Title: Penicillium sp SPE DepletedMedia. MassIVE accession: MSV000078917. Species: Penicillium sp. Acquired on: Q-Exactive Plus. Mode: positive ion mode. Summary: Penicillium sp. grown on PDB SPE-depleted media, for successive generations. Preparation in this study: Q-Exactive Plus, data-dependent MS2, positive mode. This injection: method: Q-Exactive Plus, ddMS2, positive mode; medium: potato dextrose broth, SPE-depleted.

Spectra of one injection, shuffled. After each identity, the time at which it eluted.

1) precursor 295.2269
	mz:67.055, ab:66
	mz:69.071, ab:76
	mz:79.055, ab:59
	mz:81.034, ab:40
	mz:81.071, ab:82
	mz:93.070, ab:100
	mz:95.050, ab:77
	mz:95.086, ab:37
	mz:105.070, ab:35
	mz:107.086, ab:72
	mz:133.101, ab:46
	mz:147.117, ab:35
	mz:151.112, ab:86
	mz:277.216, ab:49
Lipid FA 18:3;O (C18H30O3, [M+H]+), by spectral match. Eluted at 3.66 min.
Fragment ions: 277.216 = C18H29O2+ loss of H2O; 151.112 = C10H15O+; 147.117 = C11H15+; 133.101 = C10H13+; 107.086 = C8H11+; 105.070 = C8H9+; 95.086 = C7H11+; 95.050 = C6H7O+; 93.070 = C7H9+; 81.071 = C6H9+; 81.034 = C5H5O+; 79.055 = C6H7+; 69.071 = C5H9+; 67.055 = C5H7+

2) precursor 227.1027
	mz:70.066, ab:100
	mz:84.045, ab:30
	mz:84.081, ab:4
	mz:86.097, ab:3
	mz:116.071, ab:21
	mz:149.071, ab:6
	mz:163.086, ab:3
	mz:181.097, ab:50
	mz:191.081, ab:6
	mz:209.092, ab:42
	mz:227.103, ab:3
PyroGlu-Pro, C10H14N2O4, [M+H]+, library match (level 2). SMILES O=C1CCC(C(=O)N2CCCC2C(=O)O)N1. Eluted at 0.44 min.
Fragment ions: 227.103 = precursor; 209.092 = C10H13N2O3+ loss of H2O; 181.097 = C9H13N2O2+ loss of CH2O2; 116.071 = C5H10NO2+; 86.097 = C5H12N+; 84.081 = C5H10N+; 84.045 = C4H6NO+; 70.066 = C4H8N+ pyrrolinium (proline/pyrrolidine immonium)

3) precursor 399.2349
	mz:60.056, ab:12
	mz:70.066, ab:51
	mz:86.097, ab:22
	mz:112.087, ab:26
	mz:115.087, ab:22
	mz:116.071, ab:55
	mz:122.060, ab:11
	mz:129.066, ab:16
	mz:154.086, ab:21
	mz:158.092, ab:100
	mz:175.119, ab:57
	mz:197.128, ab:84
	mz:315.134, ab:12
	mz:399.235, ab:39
[M+H]+, C17H30N6O5, CCC(C)C(NC(=O)C1CCC(=O)N1)C(=O)NC(CCCN=C(N)N)C(=O)O, Pyroglutamylisoleucylarginine [level 2] Stereochemistry is not determined. (Organic Polymers > Polypeptides). Eluted at 0.58 min.
Fragment ions: 399.235 = precursor; 197.128 = C10H17N2O2+; 175.119 = C6H15N4O2+; 158.092 = C6H12N3O2+; 129.066 = C5H9N2O2+; 116.071 = C5H10NO2+; 115.087 = C5H11N2O+; 112.087 = C5H10N3+; 86.097 = C5H12N+; 70.066 = C4H8N+

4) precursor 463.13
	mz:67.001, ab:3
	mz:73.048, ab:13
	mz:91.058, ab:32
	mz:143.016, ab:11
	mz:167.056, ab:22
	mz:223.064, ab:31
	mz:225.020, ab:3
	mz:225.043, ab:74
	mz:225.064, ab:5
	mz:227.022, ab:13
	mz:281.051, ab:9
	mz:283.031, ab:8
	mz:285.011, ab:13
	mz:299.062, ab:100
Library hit: CC1CN(c2ccc(OC(F)(F)F)cc2)CC(C)N1S(=O)(=O)c1cccc2c1CC(C(=O)O)C2; C23H25F3N2O5S; [M+H-2H2O]+. Eluted at 4.09 min.
Fragment ions: 299.062 = C16H13NO3S+•; 227.022 = C10H7F2NOS+•; 91.058 = C4H11S+

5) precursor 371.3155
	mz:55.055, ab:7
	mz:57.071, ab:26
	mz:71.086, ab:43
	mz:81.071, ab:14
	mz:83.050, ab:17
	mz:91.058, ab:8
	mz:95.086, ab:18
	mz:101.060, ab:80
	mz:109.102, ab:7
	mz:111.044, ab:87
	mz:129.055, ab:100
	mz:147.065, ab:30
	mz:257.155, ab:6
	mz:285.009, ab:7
Di(2-ethylhexyl) adipate, C22H42O4, [M+H]+, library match (level 2). SMILES CCCCC(CC)COC(=O)CCCCC(=O)OCC(CC)CCCC. Compound class: Fatty Acyls. Eluted at 3.63 min.
Fragment ions: 147.065 = C6H11O4+; 129.055 = C6H9O3+; 111.044 = C6H7O2+; 101.060 = C5H9O2+; 83.050 = C5H7O+; 71.086 = C5H11+; 57.071 = C4H9+; 55.055 = C4H7+

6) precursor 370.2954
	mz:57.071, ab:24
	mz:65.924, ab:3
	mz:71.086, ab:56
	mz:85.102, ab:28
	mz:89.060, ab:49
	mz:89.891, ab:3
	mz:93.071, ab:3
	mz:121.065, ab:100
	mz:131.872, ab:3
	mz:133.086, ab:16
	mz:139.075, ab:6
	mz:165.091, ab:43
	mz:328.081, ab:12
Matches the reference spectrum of MG 18:3: C21H36O4, ion [M+NH4]+. Eluted at 3.82 min.
Fragment ions: 165.091 = C10H13O2+; 121.065 = C8H9O+; 93.071 = C7H9+; 85.102 = C6H13+; 71.086 = C5H11+; 57.071 = C4H9+

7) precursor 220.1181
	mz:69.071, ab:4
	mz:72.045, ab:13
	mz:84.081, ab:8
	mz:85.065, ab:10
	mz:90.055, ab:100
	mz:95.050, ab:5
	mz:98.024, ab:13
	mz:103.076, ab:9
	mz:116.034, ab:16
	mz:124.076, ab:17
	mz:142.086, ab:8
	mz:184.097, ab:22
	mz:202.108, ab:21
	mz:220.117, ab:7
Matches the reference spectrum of pantothenic acid. Formula C9H17NO5, ion [M+H]+, structure CC(C)(CO)C(O)C(=O)NCCC(=O)O. Belongs to Organooxygen compounds. Eluted at 0.50 min.
Fragment ions: 220.117 = precursor; 202.108 = C9H16NO4+ loss of H2O; 184.097 = C9H14NO3+ loss of 2 H2O; 142.086 = C7H12NO2+ loss of C2H6O3; 124.076 = C7H10NO+ loss of C2H8O4; 116.034 = C4H6NO3+; 103.076 = C5H11O2+; 98.024 = C4H4NO2+; 95.050 = C6H7O+; 90.055 = C3H8NO2+; 85.065 = C5H9O+; 72.045 = C3H6NO+; 69.071 = C5H9+
